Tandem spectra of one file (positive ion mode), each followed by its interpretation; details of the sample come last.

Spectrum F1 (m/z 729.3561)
124.088 0.247 [C6H10N3+], 136.077 0.077, 183.147 0.046, 201.088 0.043, 209.104 0.038 [C9H13N4O2+], 227.114 0.465 [C9H15N4O3+], 228.115 0.046, 233.126 0.054, 242.130 0.078 [C14H16N3O+], 253.128 0.045,
261.124 0.077 [C14H17N2O3+], 281.126 0.078, 330.137 0.056, 338.153 0.050, 340.188 0.061, 356.155 0.294 [C13H26NO10+], 357.154 0.050 [C13H21N6O6+], 443.215 0.047, 469.244 0.069, 491.266 0.045,
503.250 0.049, 504.251 0.047 [C29H34N3O5+], 566.297 0.159, 567.302 0.104, 626.327 0.110 [C28H46N6O10+•], 627.331 0.045, 654.324 0.123 [C32H44N7O8+], 729.358 1.000 [C34H49N8O10+ (precursor)]
Annotation: Likely formula C34H48N8O10 ([M+H]+, ion C34H49N8O10+). Likely class: Polypeptides. (p = 0.96). RT 139 s.

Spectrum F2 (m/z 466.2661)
70.067 0.145, 116.071 0.123 [C5H10NO2+], 127.087 0.646 [C6H11N2O+], 128.092 0.073, 129.097 0.050, 155.082 0.727 [C7H11N2O2+], 156.085 0.066, 167.080 0.113, 169.134 0.503 [C9H17N2O+], 170.138 0.045,
173.092 0.041 [C7H13N2O3+], 197.129 0.111 [C10H17N2O2+], 213.123 1.000 [C10H17N2O3+], 214.129 0.060, 219.079 0.094, 221.098 0.054, 226.154 0.042, 252.135 0.062 [C12H18N3O3+], 254.148 0.190, 270.144 0.375,
271.146 0.049, 282.143 0.044, 351.202 0.109 [C17H27N4O4+], 369.218 0.044, 379.202 0.127 [C21H25N5O2+•], 380.198 0.053, 466.267 0.201 [C22H36N5O6+ (precursor)]
Annotation: Likely formula C22H35N5O6 ([M+H]+, ion C22H36N5O6+). Likely class: Polypeptides. (p = 0.97). RT 151 s.
Structure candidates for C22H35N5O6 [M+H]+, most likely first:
  CC(C)C(NC(=O)C1CCCN1)C(=O)NCC(=O)N1CCCC1C(=O)N1CCCC1C(=O)O (in silico): 0.17
  CC(C)C(N)C(=O)N1CCCC1C(=O)NCC(=O)N1CCCC1C(=O)N1CCCC1C(=O)O (in silico): 0.05
  other: 0.78

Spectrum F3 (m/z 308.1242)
124.087 0.354 [C6H10N3+], 136.087 0.707 [C7H10N3+], 137.090 0.047, 139.039 0.221 [C7H7O3+], 170.093 0.338 [C7H12N3O2+], 178.098 0.064 [C9H12N3O+], 182.092 1.000 [C8H12N3O2+], 183.095 0.041, 224.102 0.109, 250.083 0.074 [C11H12N3O4+],
308.123 0.168 [C14H18N3O5+ (precursor)]
Annotation: Likely formula C14H17N3O5 ([M+H]+, ion C14H18N3O5+). (p = 0.94). RT 153 s.

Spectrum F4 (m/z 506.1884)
84.045 0.069 [C4H6NO+], 88.039 0.041 [C3H6NO2+], 102.056 0.279 [C4H8NO2+], 127.051 0.071 [C5H7N2O2+], 130.063 0.084, 132.080 0.078 [C9H10N+], 145.061 0.177 [C5H9N2O3+], 146.060 0.124 [C9H8NO+], 159.092 0.287 [C10H11N2+], 160.094 0.046,
170.056 0.041 [C6H8N3O3+], 173.056 0.279 [C6H9N2O4+], 187.070 0.114 [C5H9N5O3+•], 188.071 1.000 [C11H10NO2+], 189.074 0.141, 205.097 0.307 [C9H11N5O+•], 213.122 0.063, 270.122 0.117 [C12H18N2O5+•], 274.100 0.051 [C5H16N5O8+], 302.097 0.095,
316.128 0.206 [C13H20N2O7+•], 317.134 0.047
Annotation: Likely formula C22H27N5O9 ([M+H]+, ion C22H28N5O9+). Likely class: Polypeptides. (p = 0.97). RT 160 s.
Structure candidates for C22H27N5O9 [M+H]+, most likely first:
  NC(CC(=O)O)C(=O)NCC(=O)NC(CCC(=O)O)C(=O)NC(Cc1c[nH]c2ccccc12)C(=O)O (in silico): 0.21
  other: 0.79

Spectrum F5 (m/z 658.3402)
184.109 0.104 [C8H14N3O2+], 195.077 0.324 [C9H11N2O3+], 199.108 0.072 [C9H15N2O3+], 201.122 0.074, 212.103 0.951 [C9H14N3O3+], 213.106 0.103, 227.102 0.256 [C8H13N5O3+•], 229.119 0.093 [C10H17N2O4+], 282.107 0.119, 306.108 0.081 [C14H16N3O5+],
307.094 0.087, 323.135 0.099, 324.120 0.412 [C14H18N3O6+], 325.121 0.094, 326.171 0.290 [C15H24N3O5+], 336.154 0.083, 341.145 1.000 [C13H25O10+], 342.148 0.188, 395.194 0.082, 412.219 0.140,
423.188 0.245, 425.241 0.106, 440.214 0.716, 441.217 0.200, 539.281 0.328 [C21H41N5O11+•], 540.281 0.071, 544.295 0.096 [C19H42N7O11+], 658.340 0.242 [C28H48N7O11+ (precursor)]
Annotation: Likely formula C28H47N7O11 ([M+H]+, ion C28H48N7O11+). (p = 0.97). RT 162 s.
Structure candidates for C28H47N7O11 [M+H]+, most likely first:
  CC(C)C(NC(=O)C(CCC(=O)O)NC(=O)C1CCCN1C(=O)C(N)CC(N)=O)C(=O)NC(C(=O)NC(C(=O)O)C(C)O)C(C)C (in silico): 0.19
  other: 0.81

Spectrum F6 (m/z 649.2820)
84.082 0.036 [C5H10N+], 102.056 0.067 [C4H8NO2+], 120.081 0.345 [C8H10N+], 121.084 0.032, 129.102 0.131, 130.051 0.015 [C5H8NO3+], 130.086 0.108 [C6H12NO2+], 147.112 0.206, 148.115 0.019, 181.058 0.015,
199.070 0.022, 227.066 0.070, 231.113 0.023 [C13H15N2O2+], 249.121 0.019, 276.170 0.026 [C15H22N3O2+], 294.180 0.227, 295.183 0.046, 328.111 0.040 [C8H18N5O9+], 338.099 0.020 [C14H16N3O7+], 356.108 0.096 [C26H14NO+],
357.109 0.014, 405.213 0.065, 423.223 0.045 [C19H35O10+], 649.281 1.000 [C29H41N6O11+ (precursor)]
Annotation: Likely formula C29H40N6O11 ([M+H]+, ion C29H41N6O11+). (p = 0.93). RT 165 s.
Structure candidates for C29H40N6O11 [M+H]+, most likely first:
  NCCCCC(NC(=O)C(Cc1ccccc1)NC(=O)C(CCC(=O)O)NC(=O)C(CC(=O)O)NC(=O)C1CCC(=O)N1)C(=O)O (in silico): 0.22
  other: 0.78

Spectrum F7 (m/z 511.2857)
70.067 0.141, 86.097 0.106 [C5H12N+], 110.071 0.116 [C5H8N3+], 116.069 0.116, 141.067 0.123 [C6H9N2O2+], 141.102 0.870 [C7H13N2O+], 169.096 1.000 [C6H11N5O+•], 170.099 0.115, 171.076 0.206 [C5H9N5O2+•], 183.150 0.390 [C10H19N2O+],
195.076 0.182 [C9H11N2O3+], 196.061 0.380 [C9H10NO4+], 211.144 0.279 [C11H19N2O2+], 212.101 0.152, 213.086 0.376, 228.132 0.102, 230.114 0.502 [C9H16N3O4+], 264.169 0.350, 282.180 0.338, 325.185 0.474,
326.171 0.306, 351.200 0.191 [C12H27N6O6+], 368.230 0.112 [C17H30N5O4+], 379.196 0.133, 396.225 0.638 [C18H30N5O5+], 397.215 0.156, 440.250 0.136 [C20H34N5O6+], 511.289 0.312 [C23H39N6O7+ (precursor)]
Annotation: Likely formula C23H38N6O7 ([M+H]+, ion C23H39N6O7+). (p = 0.91). RT 168 s.
Structure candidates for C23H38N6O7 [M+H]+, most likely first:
  CC(C)CC(NC(=O)C1CCCN1C(=O)C(C)N)C(=O)NC(CC(N)=O)C(=O)N1CCCC1C(=O)O (in silico): 0.17
  other: 0.83

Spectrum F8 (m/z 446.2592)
72.081 0.112 [C4H10N+], 86.097 0.171 [C5H12N+], 110.072 0.175 [C5H8N3+], 126.053 0.123 [C4H6N4O+•], 127.087 0.096 [C6H11N2O+], 129.065 0.292, 129.102 0.198, 136.074 0.110 [C6H8N4+•], 143.081 0.490, 153.064 0.295,
155.118 0.085 [C8H15N2O+], 171.077 0.429 [C7H11N2O3+], 172.071 0.102 [C6H10N3O3+], 173.128 0.668 [C8H17N2O2+], 181.057 0.115, 183.113 0.115 [C9H15N2O2+], 188.102 0.635, 198.086 1.000, 199.093 0.108 [C5H15N2O6+], 201.122 0.345,
212.103 0.096 [C9H14N3O3+], 216.096 0.378, 231.169 0.113, 238.114 0.096 [C6H16N5O5+], 269.160 0.128, 270.145 0.086 [C12H20N3O4+], 297.154 0.206, 298.172 0.088 [C9H24N5O6+]
Annotation: Likely formula C19H35N5O7 ([M+H]+, ion C19H36N5O7+). (p = 0.95). RT 174 s.
Structure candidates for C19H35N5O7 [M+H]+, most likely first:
  CC(C)CC(NC(=O)C(NC(=O)C(NC(=O)C(N)CC(N)=O)C(C)O)C(C)C)C(=O)O (in silico): 0.09
  CCC(C)C(NC(=O)C(NC(=O)C(NC(=O)C(N)CC(N)=O)C(C)O)C(C)C)C(=O)O (in silico): 0.05
  other: 0.86

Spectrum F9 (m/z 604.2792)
86.098 0.220 [C5H12N+], 148.059 0.110, 183.113 0.044 [C9H15N2O2+], 201.122 0.383, 229.117 0.301 [C8H15N5O3+•], 230.120 0.047, 231.060 0.107, 261.142 0.158, 316.148 0.050, 344.144 1.000,
345.147 0.175, 411.222 0.057, 429.233 0.090 [C18H37O11+], 457.227 0.065, 604.281 0.080 [C25H42N5O12+ (precursor)]
Annotation: Likely formula C25H41N5O12 ([M+H]+, ion C25H42N5O12+). (p = 0.93). RT 177 s.
Structure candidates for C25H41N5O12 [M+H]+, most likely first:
  CCC(C)C(N)C(=O)NC(CC(=O)O)C(=O)NC(CC(=O)O)C(=O)NC(C(=O)NC(CCC(=O)O)C(=O)O)C(C)CC (in silico): 0.07
  CCC(C)C(NC(=O)C(CC(=O)O)NC(=O)C(CC(=O)O)NC(=O)C(N)CC(C)C)C(=O)NC(CCC(=O)O)C(=O)O (in silico): 0.05
  other: 0.88

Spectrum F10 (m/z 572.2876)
70.067 0.062, 72.082 0.094 [C4H10N+], 125.070 0.062, 132.101 0.052, 167.080 0.071, 169.132 0.221, 171.075 0.088, 185.090 0.781, 186.093 0.077, 196.059 0.267,
197.127 0.228, 201.121 0.109, 213.085 1.000, 214.088 0.117, 229.116 0.149, 229.152 0.123, 243.132 0.261, 261.143 0.064, 284.158 0.072 [C9H18N9O2+], 294.142 0.147 [C10H16N9O2+],
312.152 0.502 [C18H19FN3O+], 313.155 0.083, 326.168 0.091 [C19H21FN3O+], 413.199 0.059 [C25H25N4O2+], 441.194 0.302 [C24H23N7O2+•], 442.198 0.073, 457.262 0.064, 572.287 0.134 [C30H35FN9O2+ (precursor)]
Annotation: Formula only (level 4): C30H34FN9O2, [M+H]+. RT 213 s.

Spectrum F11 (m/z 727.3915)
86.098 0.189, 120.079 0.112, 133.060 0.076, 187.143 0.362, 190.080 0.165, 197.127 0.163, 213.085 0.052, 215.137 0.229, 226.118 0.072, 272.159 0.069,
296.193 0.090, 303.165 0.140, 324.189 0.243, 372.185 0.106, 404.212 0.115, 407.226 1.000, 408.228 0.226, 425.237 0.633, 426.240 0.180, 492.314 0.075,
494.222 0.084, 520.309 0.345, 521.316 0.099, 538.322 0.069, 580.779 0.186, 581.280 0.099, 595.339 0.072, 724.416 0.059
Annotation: No annotation. RT 235 s.

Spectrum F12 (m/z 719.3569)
120.081 0.658 [C8H10N+], 121.083 0.067, 185.090 0.251 [C6H11N5O2+•], 196.060 0.080 [C9H10NO4+], 213.086 0.537, 214.089 0.073, 217.133 0.064, 229.116 0.070 [C5H17N4O6+], 233.164 0.093, 245.128 0.077,
247.126 0.071, 261.158 0.041, 332.158 0.046 [C12H22N5O6+], 342.143 0.063, 360.154 1.000, 361.156 0.229, 376.184 0.065 [C14H26N5O7+], 445.241 0.104, 473.238 0.306, 474.241 0.098,
588.263 0.177, 589.266 0.070, 719.358 0.211 [C34H51N6O11+ (precursor)]
Annotation: Likely formula C34H50N6O11 ([M+H]+, ion C34H51N6O11+). Likely class: Polypeptides. (p = 0.98). RT 264 s.

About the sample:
Source given for the study: food metagenome
Mass spectrometer: maXis
Material: food and beverage
Method: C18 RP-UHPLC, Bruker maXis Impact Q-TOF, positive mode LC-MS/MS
Extract: ethanol
Project: Global Foodomics dataset 3500
